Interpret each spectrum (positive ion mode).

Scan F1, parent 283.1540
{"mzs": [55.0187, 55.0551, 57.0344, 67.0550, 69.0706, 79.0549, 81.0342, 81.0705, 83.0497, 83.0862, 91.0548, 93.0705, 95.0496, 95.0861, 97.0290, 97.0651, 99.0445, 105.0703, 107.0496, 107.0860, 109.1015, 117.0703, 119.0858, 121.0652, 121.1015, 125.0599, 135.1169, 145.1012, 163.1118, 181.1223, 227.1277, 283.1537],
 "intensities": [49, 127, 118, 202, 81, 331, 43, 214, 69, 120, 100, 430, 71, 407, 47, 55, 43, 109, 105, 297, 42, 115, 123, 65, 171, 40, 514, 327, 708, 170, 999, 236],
 "label": ["C3H3O+", "C4H7+", "C3H5O+", "C5H7+", "C5H9+", "C6H7+", "C5H5O+", "C6H9+", "C5H7O+", "C6H11+", "C7H7+", "C7H9+", "C6H7O+", "C7H11+", "C5H5O2+", "C6H9O+", "C5H7O2+", "C8H9+", "C7H7O+", "C8H11+", "C8H13+", "C9H9+", "C9H11+", "C8H9O+", "C9H13+", "C7H9O2+", "C10H15+", "C11H13+", "C11H15O+", "C11H17O2+", "C12H19O4+ loss of C3H4O", "C15H23O5+ precursor"]}
Call: C15H23O5+; most likely C15H22O5 as [M+H]+. No structure assigned. Confidence 0.81. Energy setting: 27.5.

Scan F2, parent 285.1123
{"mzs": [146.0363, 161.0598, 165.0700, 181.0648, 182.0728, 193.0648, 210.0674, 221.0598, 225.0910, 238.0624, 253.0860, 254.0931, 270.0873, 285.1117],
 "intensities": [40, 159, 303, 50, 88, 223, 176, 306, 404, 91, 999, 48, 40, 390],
 "label": ["", "C10H9O2+", "C13H9+", "C13H9O+", "", "C14H9O+ loss of C3H8O3", "C14H10O2+•", "C15H9O2+ loss of C2H8O2", "C15H13O2+ loss of C2H4O2", "", "C16H13O3+ loss of CH4O", "", "", "C17H17O4+ precursor"]}
Call: The ion is C17H17O4+. Confidence 1.00. Energy setting: 27.5.

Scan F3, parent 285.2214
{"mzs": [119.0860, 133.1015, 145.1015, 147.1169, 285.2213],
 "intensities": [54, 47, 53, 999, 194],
 "label": ["C9H11+", "C10H13+", "C11H13+", "C11H15+", "C20H29O+ precursor"]}
Call: The ion is C20H29O+. Confidence 0.99. Energy setting: 27.5.

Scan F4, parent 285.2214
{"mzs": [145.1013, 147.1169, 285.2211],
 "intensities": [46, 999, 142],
 "label": ["C11H13+", "C11H15+", "C20H29O+ precursor"]}
Call: The ion is C20H29O+. Confidence 0.99. Energy setting: 27.5.

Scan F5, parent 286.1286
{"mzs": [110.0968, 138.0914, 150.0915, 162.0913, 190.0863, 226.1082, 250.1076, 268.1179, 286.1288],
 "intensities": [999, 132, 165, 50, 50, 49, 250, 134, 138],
 "label": ["C7H12N+", "C8H12NO+", "C9H12NO+", "C10H12NO+", "C11H12NO2+ loss of C2H8O4", "C11H16NO4+ loss of C2H4O2", "C13H16NO4+ loss of 2 H2O", "C13H18NO5+ loss of H2O", "C13H20NO6+ precursor"]}
Call: The ion is C13H20NO6+. Confidence 0.96. Energy setting: 27.5.

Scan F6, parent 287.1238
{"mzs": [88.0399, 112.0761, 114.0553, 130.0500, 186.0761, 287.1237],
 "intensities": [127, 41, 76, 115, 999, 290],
 "label": ["C3H6NO2+", "C6H10NO+", "C5H8NO2+", "C5H8NO3+", "C8H12NO4+", "C12H19N2O6+ precursor"]}
Call: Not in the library, but it fragments like Deoxymugineic acid (DMA) (O=C(O)C(O)CCNC(CCN1CCC1C(=O)O)C(=O)O) offset by -18.0106 = -H2O. Ion formula C12H19N2O6+. The scaffold is a hypothesis. Energy setting: 27.5.

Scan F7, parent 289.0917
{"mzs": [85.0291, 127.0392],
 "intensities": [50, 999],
 "label": ["C4H5O2+", "C6H7O3+"]}
Call: The ion is C12H17O8+. Confidence 1.00. Energy setting: 27.5.

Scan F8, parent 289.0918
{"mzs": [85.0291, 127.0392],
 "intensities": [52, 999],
 "label": ["C4H5O2+", "C6H7O3+"]}
Call: The ion is C12H17O8+. Confidence 1.00. Energy setting: 27.5.

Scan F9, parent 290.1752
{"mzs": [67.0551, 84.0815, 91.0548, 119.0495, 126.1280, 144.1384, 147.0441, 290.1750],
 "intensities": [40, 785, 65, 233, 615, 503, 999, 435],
 "label": ["C5H7+", "C5H10N+", "C7H7+", "C8H7O+", "C8H16N+", "C8H18NO+", "C9H7O2+", "C17H24NO3+ precursor"]}
Call: The ion is C17H24NO3+. Confidence 1.00. Energy setting: 27.5.

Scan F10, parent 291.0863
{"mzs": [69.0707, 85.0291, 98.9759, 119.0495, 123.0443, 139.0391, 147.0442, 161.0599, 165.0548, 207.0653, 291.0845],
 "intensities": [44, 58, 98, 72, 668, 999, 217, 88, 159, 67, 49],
 "label": ["", "", "", "C8H7O+", "C7H7O2+", "C7H7O3+", "C9H7O2+", "C10H9O2+", "C9H9O3+", "C11H11O4+ loss of C4H4O2", "C15H15O6+ precursor"]}
Call: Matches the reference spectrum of epicatechin. Formula C15H14O6, ion [M+H]+, structure Oc1cc(O)c2c(c1)OC(c1ccc(O)c(O)c1)C(O)C2. The isomer 3`,4,4`,5,7-Pentahydroxyflavan (Oc1cc(O)c2c(c1)OC(c1ccc(O)c(O)c1)CC2O) fits about as well. Energy setting: 27.5.

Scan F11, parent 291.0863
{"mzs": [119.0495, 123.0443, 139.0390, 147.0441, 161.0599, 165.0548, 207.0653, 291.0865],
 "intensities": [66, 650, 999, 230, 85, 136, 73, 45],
 "label": ["C8H7O+", "C7H7O2+", "C7H7O3+", "C9H7O2+", "C10H9O2+", "C9H9O3+", "C11H11O4+ loss of C4H4O2", "C15H15O6+ precursor"]}
Call: Level 2: epicatechin | C15H14O6 | [M+H]+ | Oc1cc(O)c2c(c1)OC(c1ccc(O)c(O)c1)C(O)C2 Alternative with the same formula: 3`,4,4`,5,7-Pentahydroxyflavan (Oc1cc(O)c2c(c1)OC(c1ccc(O)c(O)c1)CC2O). Energy setting: 27.5.

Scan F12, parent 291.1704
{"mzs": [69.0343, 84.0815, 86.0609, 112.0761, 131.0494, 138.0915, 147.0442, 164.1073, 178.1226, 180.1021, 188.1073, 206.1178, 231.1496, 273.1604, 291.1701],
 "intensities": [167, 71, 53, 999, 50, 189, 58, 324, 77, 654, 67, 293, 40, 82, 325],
 "label": ["C4H5O+", "C5H10N+", "C4H8NO+", "C6H10NO+", "C9H7O+", "C8H12NO+", "C9H7O2+", "C10H14NO+", "C11H16NO+", "C10H14NO2+", "C12H14NO+", "C12H16NO2+ loss of C4H7NO", "C14H19N2O+ loss of C2H4O2", "C16H21N2O2+ loss of H2O", "C16H23N2O3+ precursor"]}
Call: C16H23N2O3+; most likely C16H22N2O3 as [M+H]+. No structure assigned. Confidence 0.84. Energy setting: 27.5.

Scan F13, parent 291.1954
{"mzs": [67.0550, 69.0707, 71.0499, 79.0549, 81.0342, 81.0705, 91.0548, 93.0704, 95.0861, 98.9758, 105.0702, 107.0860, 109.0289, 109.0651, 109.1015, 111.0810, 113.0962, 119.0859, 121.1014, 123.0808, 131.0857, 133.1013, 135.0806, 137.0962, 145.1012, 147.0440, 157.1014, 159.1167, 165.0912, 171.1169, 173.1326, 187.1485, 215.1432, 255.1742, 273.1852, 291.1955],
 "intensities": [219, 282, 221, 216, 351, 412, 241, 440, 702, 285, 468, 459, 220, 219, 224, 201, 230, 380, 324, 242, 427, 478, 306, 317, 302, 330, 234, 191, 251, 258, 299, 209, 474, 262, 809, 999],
 "label": ["C5H7+", "C5H9+", "C4H7O+", "C6H7+", "C5H5O+", "C6H9+", "C7H7+", "C7H9+", "C7H11+", "", "C8H9+", "C8H11+", "C6H5O2+", "C7H9O+", "C8H13+", "C7H11O+", "", "C9H11+", "C9H13+", "C8H11O+", "C10H11+", "C10H13+", "C9H11O+", "C9H13O+", "C11H13+", "", "C12H13+", "C12H15+", "C10H13O2+", "C13H15+", "C13H17+", "", "C15H19O+ loss of C3H8O2", "C18H23O+ loss of 2 H2O", "C18H25O2+ loss of H2O", "C18H27O3+ precursor"]}
Call: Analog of Normethandrone (CC1(O)CCC2C3CCC4=CC(=O)CCC4C3CCC21C); mass difference +1.9793, +O -CH2. Ion C18H27O3+, neutral C18H26O3. The scaffold is a hypothesis. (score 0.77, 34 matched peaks). Energy setting: 27.5.

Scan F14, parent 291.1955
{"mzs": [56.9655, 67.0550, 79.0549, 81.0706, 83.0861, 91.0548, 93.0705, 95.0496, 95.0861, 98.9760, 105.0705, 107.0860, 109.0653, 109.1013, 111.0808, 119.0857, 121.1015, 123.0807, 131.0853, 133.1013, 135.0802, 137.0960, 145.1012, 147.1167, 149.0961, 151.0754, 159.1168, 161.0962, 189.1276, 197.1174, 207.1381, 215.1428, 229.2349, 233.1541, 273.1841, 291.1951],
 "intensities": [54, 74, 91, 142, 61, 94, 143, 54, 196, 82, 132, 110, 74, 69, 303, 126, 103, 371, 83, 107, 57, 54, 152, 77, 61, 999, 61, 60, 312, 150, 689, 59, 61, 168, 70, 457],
 "label": ["", "C5H7+", "C6H7+", "C6H9+", "C6H11+", "C7H7+", "C7H9+", "C6H7O+", "C7H11+", "", "C8H9+", "C8H11+", "C7H9O+", "C8H13+", "C7H11O+", "C9H11+", "C9H13+", "C8H11O+", "C10H11+", "C10H13+", "C9H11O+", "C9H13O+", "C11H13+", "C11H15+", "C10H13O+", "C9H11O2+", "C12H15+", "C11H13O+", "C13H17O+", "C11H17O3+ loss of C7H10", "C13H19O2+ loss of C5H8O", "C15H19O+ loss of C3H8O2", "", "C15H21O2+ loss of C3H6O", "", "C18H27O3+ precursor"]}
Call: The ion is C18H27O3+. Confidence 0.99. Energy setting: 27.5.

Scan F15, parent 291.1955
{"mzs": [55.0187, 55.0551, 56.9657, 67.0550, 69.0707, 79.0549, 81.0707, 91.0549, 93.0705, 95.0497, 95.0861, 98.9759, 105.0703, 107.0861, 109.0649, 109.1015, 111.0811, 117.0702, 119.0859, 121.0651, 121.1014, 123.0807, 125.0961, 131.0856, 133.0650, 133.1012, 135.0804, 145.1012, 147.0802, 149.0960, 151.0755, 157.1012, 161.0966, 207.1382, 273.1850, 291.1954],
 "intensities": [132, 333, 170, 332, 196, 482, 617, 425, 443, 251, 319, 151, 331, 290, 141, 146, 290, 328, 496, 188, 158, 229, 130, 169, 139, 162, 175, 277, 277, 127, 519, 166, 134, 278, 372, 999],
 "label": ["C3H3O+", "C4H7+", "", "C5H7+", "C5H9+", "C6H7+", "C6H9+", "C7H7+", "C7H9+", "C6H7O+", "C7H11+", "", "C8H9+", "C8H11+", "C7H9O+", "C8H13+", "C7H11O+", "C9H9+", "C9H11+", "C8H9O+", "C9H13+", "C8H11O+", "C8H13O+", "C10H11+", "C9H9O+", "C10H13+", "C9H11O+", "C11H13+", "C10H11O+", "C10H13O+", "C9H11O2+", "C12H13+", "C11H13O+", "C13H19O2+ loss of C5H8O", "C18H25O2+ loss of H2O", "C18H27O3+ precursor"]}
Call: The ion is C18H27O3+. Confidence 1.00. Energy setting: 27.5.

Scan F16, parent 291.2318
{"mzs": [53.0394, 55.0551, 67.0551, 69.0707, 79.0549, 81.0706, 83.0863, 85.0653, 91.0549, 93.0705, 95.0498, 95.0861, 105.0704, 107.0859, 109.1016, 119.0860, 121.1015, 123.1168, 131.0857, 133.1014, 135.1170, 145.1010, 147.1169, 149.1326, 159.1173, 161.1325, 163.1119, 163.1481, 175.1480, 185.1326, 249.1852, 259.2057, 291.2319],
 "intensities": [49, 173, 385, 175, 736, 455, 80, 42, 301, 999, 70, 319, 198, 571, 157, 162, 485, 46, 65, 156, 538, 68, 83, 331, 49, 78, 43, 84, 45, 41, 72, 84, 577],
 "label": ["C4H5+", "C4H7+", "C5H7+", "C5H9+", "C6H7+", "C6H9+", "C6H11+", "C5H9O+", "C7H7+", "C7H9+", "C6H7O+", "C7H11+", "C8H9+", "C8H11+", "C8H13+", "C9H11+", "C9H13+", "C9H15+", "C10H11+", "C10H13+", "C10H15+", "C11H13+", "C11H15+", "C11H17+", "C12H15+", "C12H17+", "C11H15O+", "C12H19+", "C13H19+", "", "C16H25O2+ loss of C3H6", "C18H27O+ loss of CH4O", "C19H31O2+ precursor"]}
Call: The ion is C19H31O2+. Confidence 1.00. Energy setting: 27.5.

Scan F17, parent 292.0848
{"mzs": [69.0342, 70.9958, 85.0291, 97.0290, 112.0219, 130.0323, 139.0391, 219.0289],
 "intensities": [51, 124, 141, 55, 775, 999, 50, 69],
 "label": ["C4H5O+", "C3H3S+", "C4H5O2+", "C5H5O2+", "C5H6NS+", "C5H8NOS+", "C7H7O3+", ""]}
Call: C11H18NO6S+; most likely C11H17NO6S as [M+H]+. No structure assigned. Confidence 0.95. Energy setting: 27.5.
Possible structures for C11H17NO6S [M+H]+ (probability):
- 14% Cc1nc(COC2OC(CO)C(O)C(O)C2O)cs1 (in silico)
- 86% something else

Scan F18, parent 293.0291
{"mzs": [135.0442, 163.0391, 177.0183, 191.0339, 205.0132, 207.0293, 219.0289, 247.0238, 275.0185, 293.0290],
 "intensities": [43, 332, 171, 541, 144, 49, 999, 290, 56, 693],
 "label": ["", "C9H7O3+", "C9H5O4+", "C10H7O4+", "", "C10H7O5+ loss of C3H2O3", "C11H7O5+ loss of C2H2O3", "C12H7O6+ loss of CH2O2", "C13H7O7+ loss of H2O", "C13H9O8+ precursor"]}
Call: C13H9O8+; most likely C13H8O8 as [M+H]+. No structure assigned. Confidence 0.86. Energy setting: 27.5.
Possible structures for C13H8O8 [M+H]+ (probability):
- 15% Brevifolincarboxylic acid, O=C1CC(C(=O)O)c2c1oc(=O)c1cc(O)c(O)c(O)c21
- 12% O=C(O)C1Cc2c(oc(=O)c3cc(O)c(O)c(O)c23)C1=O
- 9% O=C(O)Cc1c2c3c(cc(O)c(O)c3oc1=O)C(=O)OC2
- 64% something else

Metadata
Study organism: Punica granatum
Instrument: Q Exactive
Title: Reference metabolome of Punica granatum, several tissues, redundant spectra removed
